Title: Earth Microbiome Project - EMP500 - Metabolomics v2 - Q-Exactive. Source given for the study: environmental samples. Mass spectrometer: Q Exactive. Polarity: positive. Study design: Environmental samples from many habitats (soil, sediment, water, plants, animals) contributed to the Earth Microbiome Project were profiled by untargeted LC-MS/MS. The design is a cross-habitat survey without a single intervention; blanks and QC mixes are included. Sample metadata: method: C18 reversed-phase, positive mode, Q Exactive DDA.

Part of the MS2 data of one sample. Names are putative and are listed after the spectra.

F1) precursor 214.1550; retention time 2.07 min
214.1546 : 85.9 "C10H20N3O2+ precursor" | 168.0809 : 7.7 | 146.0923 : 100.0 "C5H12N3O2+" | 128.0811 : 6.7 "C5H10N3O+"
104.0706 : 9.9 "C4H10NO2+" | 87.0441 : 22.7 "C4H7O2+" | 86.0599 : 13.0 "C4H8NO+" | 84.9598 : 4.8
69.0702 : 21.6 "C5H9+" | 60.0562 : 8.8
F2) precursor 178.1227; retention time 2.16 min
178.1218 : 100.0 "C11H16NO+ precursor" | 170.8667 : 6.7 | 132.0809 : 7.8 "C9H10N+" | 119.0492 : 48.6 "C8H7O+"
118.0646 : 5.4 "C8H8N+" | 91.0542 : 18.3 "C7H7+" | 58.0656 : 26.0 "C3H8N+"
F3) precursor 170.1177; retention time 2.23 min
170.1175 : 45.3 "C9H16NO2+ precursor" | 140.1065 : 14.7 "C8H14NO+" | 138.0912 : 100.0 "C8H12NO+" | 127.1119 : 8.9 "C8H15O+"
110.0964 : 31.6 "C7H12N+" | 110.0602 : 22.1 "C6H8NO+" | 97.0647 : 9.0 "C6H9O+" | 96.0444 : 10.1 "C5H6NO+"
95.0856 : 23.4 "C7H11+" | 93.0698 : 8.0 "C7H9+"
F4) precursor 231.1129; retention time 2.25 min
231.1121 : 19.4 "C13H15N2O2+ precursor" | 214.0862 : 25.0 "C13H12NO2+" | 188.0704 : 47.8 "C11H10NO2+" | 168.0808 : 17.2 "C12H10N+"
158.0963 : 100.0 "C11H12N+" | 146.0598 : 26.3 "C9H8NO+" | 144.0806 : 13.2 "C10H10N+" | 143.0728 : 6.1
130.0650 : 29.7 "C9H8N+ indolylmethyl (quinolinium)" | 98.0962 : 6.5
F5) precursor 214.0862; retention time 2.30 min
214.0866 : 22.0 "C13H12NO2+ precursor" | 196.0751 : 10.1 "C13H10NO+" | 172.0756 : 7.3 "C11H10NO+" | 169.0886 : 4.7
168.0807 : 100.0 "C12H10N+" | 154.0647 : 41.9 "C11H8N+"
F6) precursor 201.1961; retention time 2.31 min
201.1958 : 57.7 "C11H25N2O+ precursor" | 184.1694 : 38.4 "C11H22NO+" | 128.1068 : 4.8 "C7H14NO+" | 103.1229 : 9.7 "C5H15N2+"
99.0805 : 9.4 "C6H11O+" | 86.0965 : 100.0 "C5H12N+" | 71.0858 : 7.3 "C5H11+"
F7) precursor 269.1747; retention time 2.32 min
269.1742 : 100.0 "C15H25O4+ precursor" | 233.1535 : 57.9 "C15H21O2+" | 193.1220 : 34.2 "C12H17O2+" | 191.1428 : 37.1 "C13H19O+"
179.1064 : 32.9 "C11H15O2+" | 135.0802 : 43.1 "C9H11O+" | 133.1010 : 31.7 "C10H13+" | 107.0854 : 30.4 "C8H11+"
95.0854 : 29.4 "C7H11+" | 81.0699 : 35.4 "C6H9+"
F8) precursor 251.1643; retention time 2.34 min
251.1634 : 100.0 "C15H23O3+ precursor" | 233.1533 : 41.6 "C15H21O2+" | 207.1378 : 31.6 "C13H19O2+" | 205.1582 : 32.7 "C14H21O+"
187.1483 : 23.4 "C14H19+" | 133.1010 : 29.0 "C10H13+" | 109.0647 : 31.7 "C7H9O+" | 107.0856 : 30.8 "C8H11+"
95.0854 : 30.7 "C7H11+" | 81.0699 : 28.2 "C6H9+"
F9) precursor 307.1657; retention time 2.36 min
307.1644 : 10.5 "C16H23N2O4+ precursor" | 204.0437 : 4.8 | 184.0059 : 4.7 | 161.1283 : 51.7 "C7H17N2O2+"
147.0439 : 100.0 "C9H7O2+" | 144.0808 : 6.4 "C10H10N+" | 130.0861 : 14.7 "C6H12NO2+" | 124.0868 : 6.1
119.0489 : 4.8 "C8H7O+" | 84.0807 : 10.8 "C5H10N+"
F10) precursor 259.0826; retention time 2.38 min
259.0823 : 100.0 "C12H11N4O3+ precursor" | 241.0720 : 0.7 "C12H9N4O2+" | 234.0869 : 1.2 | 232.0715 : 13.0 "C11H10N3O3+"
231.0870 : 0.7 "C11H11N4O2+" | 216.0770 : 2.6 "C11H10N3O2+" | 214.0603 : 1.7 "C11H8N3O2+" | 188.0816 : 15.3 "C10H10N3O+"
170.0720 : 2.2 "C10H8N3+"
F11) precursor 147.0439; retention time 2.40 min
147.0441 : 74.8 "C9H7O2+ precursor" | 129.0526 : 10.3 | 124.0148 : 6.9 | 123.9641 : 4.7
119.0490 : 100.0 "C8H7O+" | 91.0542 : 73.6 "C7H7+" | 84.0808 : 5.3
F12) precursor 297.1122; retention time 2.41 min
297.1115 : 42.2 "C18H17O4+ precursor" | 282.0893 : 6.5 | 279.1003 : 15.1 | 187.0753 : 17.1 "C12H11O2+"
161.0605 : 8.0 "C10H9O2+" | 149.0598 : 18.7 "C9H9O2+" | 137.0596 : 17.7 "C8H9O2+" | 123.0439 : 100.0 "C7H7O2+"
100.0883 : 7.5 | 93.0845 : 7.1
F13) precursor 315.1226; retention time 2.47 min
297.1123 : 54.7 "C18H17O4+" | 279.1017 : 10.3 "C18H15O3+" | 187.0754 : 11.8 "C12H11O2+" | 175.0757 : 10.2 "C11H11O2+"
163.9350 : 5.7 | 149.0596 : 10.5 "C9H9O2+" | 137.0598 : 25.2 "C8H9O2+" | 123.0440 : 100.0 "C7H7O2+"
102.0907 : 6.3 | 86.0964 : 7.0
F14) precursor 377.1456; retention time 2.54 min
377.1453 : 100.0 "C17H21N4O6+ precursor" | 359.1350 : 5.7 "C17H19N4O5+" | 243.0875 : 97.7 "C12H11N4O2+" | 216.0767 : 5.8 "C11H10N3O2+"
172.0868 : 10.9 "C10H10N3+" | 99.0440 : 8.9 "C5H7O2+" | 81.0335 : 4.0 "C5H5O+" | 69.0337 : 12.8 "C4H5O+"
57.0340 : 6.9 "C3H5O+"
F15) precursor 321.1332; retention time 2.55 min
303.1223 : 88.2 "C17H19O5+" | 275.1273 : 14.7 "C16H19O4+" | 257.1170 : 100.0 "C16H17O3+" | 239.1065 : 33.4 "C16H15O2+"
229.1220 : 19.9 "C15H17O2+" | 213.1272 : 11.2 "C15H17O+" | 211.1118 : 15.2 "C15H15O+" | 201.1271 : 9.4 "C14H17O+"
187.1116 : 10.2 "C13H15O+" | 183.1165 : 11.1 "C14H15+"
F16) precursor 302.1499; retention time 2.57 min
285.1233 : 41.2 "C16H17N2O3+" | 172.0755 : 6.2 | 170.0600 : 27.0 "C11H8NO+" | 159.0916 : 100.0 "C10H11N2+"
144.0807 : 13.8 "C10H10N+" | 132.0807 : 19.2 "C9H10N+" | 130.0650 : 12.3 | 116.0706 : 20.8
114.0549 : 20.2 | 70.0654 : 18.3
F17) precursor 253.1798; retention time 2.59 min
253.1792 : 63.2 "C15H25O3+ precursor" | 235.1691 : 58.4 "C15H23O2+" | 135.1164 : 31.2 | 133.1011 : 33.1 "C10H13+"
119.0855 : 40.9 "C9H11+" | 109.1012 : 41.4 "C8H13+" | 107.0855 : 48.0 "C8H11+" | 95.0855 : 100.0 "C7H11+"
81.0700 : 96.3 "C6H9+" | 69.0701 : 31.5 "C5H9+"
F18) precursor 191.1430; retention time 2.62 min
191.1430 : 100.0 "C13H19O+ precursor" | 173.1324 : 11.3 "C13H17+" | 145.1012 : 6.7 "C11H13+" | 135.0802 : 7.5 "C9H11O+"
131.0855 : 10.3 "C10H11+" | 123.0803 : 14.1 "C8H11O+" | 121.1012 : 7.9 | 107.0854 : 10.8 "C8H11+"
95.0856 : 9.5 "C7H11+" | 69.0338 : 11.5 "C4H5O+"
F19) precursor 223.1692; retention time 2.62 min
223.1690 : 35.1 "C14H23O2+ precursor" | 205.1585 : 12.7 "C14H21O+" | 163.1479 : 35.6 "C12H19+" | 123.1167 : 25.6 "C9H15+"
121.1011 : 13.5 | 109.1011 : 36.6 "C8H13+" | 107.0854 : 38.9 "C8H11+" | 95.0854 : 100.0 "C7H11+"
81.0700 : 43.2 "C6H9+" | 67.0545 : 11.3 "C5H7+"
F20) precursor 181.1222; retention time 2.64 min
181.1219 : 38.8 "C11H17O2+ precursor" | 163.1116 : 100.0 "C11H15O+" | 145.1011 : 6.2 "C11H13+" | 125.0596 : 38.0 "C7H9O2+"
121.1010 : 10.4 | 107.0856 : 4.2 "C8H11+" | 97.0648 : 6.0 "C6H9O+" | 95.0491 : 5.1 "C6H7O+"
83.0492 : 13.8 "C5H7O+" | 57.0703 : 11.4 "C4H9+"

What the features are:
F1 (214.1550): Likely formula C10H19N3O2 ([M+H]+, ion C10H20N3O2+). Estimated probability 0.98.
Chance of each structure for C10H19N3O2 [M+H]+: CC(C)=CCNC(N)=NCCCC(=O)O (0.21) | N-(3-carboxypropyl)-N-(3-methyl-2-butenyl) guanidine, CC(C)=CCN(CCCC(=O)O)C(=N)N (0.10) | CC(C)=CCOC(=O)CCCN=C(N)N (in silico) (0.06) | not listed (0.63)
F2 (178.1227): Ion formula C11H16NO+; adduct and structure open. Estimated probability 1.00.
Chance of each structure for C11H16NO [M]+: (3-formylphenyl)methyl-trimethylazanium, C[N+](C)(C)Cc1cccc(C=O)c1 (0.34) | (2-formylphenyl)methyl-trimethylazanium, C[N+](C)(C)Cc1ccccc1C=O (0.27) | trimethyl(phenacyl)azanium, C[N+](C)(C)CC(=O)c1ccccc1 (0.16) | (4-formylphenyl)methyl-trimethylazanium, C[N+](C)(C)Cc1ccc(C=O)cc1 (0.04) | not listed (0.19)
F3 (170.1177): Ion formula C9H16NO2+; adduct and structure open.
F4 (231.1129): Putatively Tetrahydroharman-3-carboxylic acid (C13H14N2O2, [M+H]+): CC1NC(C(=O)O)Cc2c1[nH]c1ccccc21
F5 (214.0862): Ion formula C13H12NO2+; adduct and structure open.
F6 (201.1961): Level 2: C11H24N2O | [M+H]+ | CCCCCC(=O)NCCCCCN
F7 (269.1747): Likely formula C15H24O4 ([M+H]+, ion C15H25O4+). Estimated probability 0.88.
Chance of each structure for C15H24O4 [M+H]+: Deoxydihydro-artemisinin, CC1CCC2C(C)C(O)OC3OC4(C)CCC1C32O4 (0.10) | CC1CCC2C(C)COC3OC4(C)CCC1C32OO4 (0.03) | not listed (0.87)
F8 (251.1643): Ion formula C15H23O3+; adduct and structure open.
F9 (307.1657): Likely formula C16H22N2O4 ([M+H]+, ion C16H23N2O4+). Estimated probability 0.98.
F10 (259.0826): Likely formula C12H10N4O3 ([M+H]+, ion C12H11N4O3+). Class: Pteridines and derivatives. Estimated probability 0.98.
Chance of each structure for C12H10N4O3 [M+H]+: 8-methoxy-7-methyl-1H-benzo[g]pteridine-2,4-dione, COc1cc2nc3[nH]c(=O)[nH]c(=O)c3nc2cc1C (0.10) | 11-hydroxylumichrome, Cc1cc2nc3[nH]c(=O)[nH]c(=O)c3nc2cc1CO (0.07) | not listed (0.83)
F11 (147.0439): Ion formula C9H7O2+; adduct and structure open. Estimated probability 1.00.
F12 (297.1122): Ion formula C18H17O4+; adduct and structure open. Estimated probability 1.00.
F13 (315.1226): Likely formula C18H18O5 ([M+H]+, ion C18H19O5+).
F14 (377.1456): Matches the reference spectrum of Riboflavin. Formula C17H20N4O6, ion [M+H]+, structure Cc1cc2nc3c(=O)[nH]c(=O)nc-3n(CC(O)C(O)C(O)CO)c2cc1C.
F15 (321.1332): Likely formula C17H20O6 ([M+H]+, ion C17H21O6+).
Chance of each structure for C17H20O6 [M+H]+: CC12C(=O)OC3CC4=C(O)C(=O)CCC4C4(CCC1(O)OC4)C32 (0.07) | CCC1OC(=O)C2=C1CC1OC(=O)C3(C)C(O)C4OC4C2(C)C13 (0.04) | not listed (0.89)
F16 (302.1499): Level 3: C16H19N3O3 | [M+H]+ | trp-pro or isomer | NC(Cc1c[nH]c2ccccc12)C(=O)N1CCCC1C(=O)O
F17 (253.1798): Likely formula C15H24O3 ([M+H]+, ion C15H25O3+).
F18 (191.1430): Ion formula C13H19O+; adduct and structure open. Estimated probability 1.00.
F19 (223.1692): Ion formula C14H23O2+; adduct and structure open.
F20 (181.1222): Likely formula C11H16O2 ([M+H]+, ion C11H17O2+). Estimated probability 0.94.
Chance of each structure for C11H16O2 [M+H]+: 3-methyl-1-(7-oxabicyclo[2.2.1]heptan-2-yl)but-2-en-1-one, CC(C)=CC(=O)C1CC2CCC1O2 (0.09) | 2,2-dimethyl-5,6,7,8-tetrahydro-3H-chromen-4-one, CC1(C)CC(=O)C2=C(CCCC2)O1 (0.06) | CC(C)=CC(=O)CC1CCCC1=O (in silico) (0.03) | not listed (0.82)
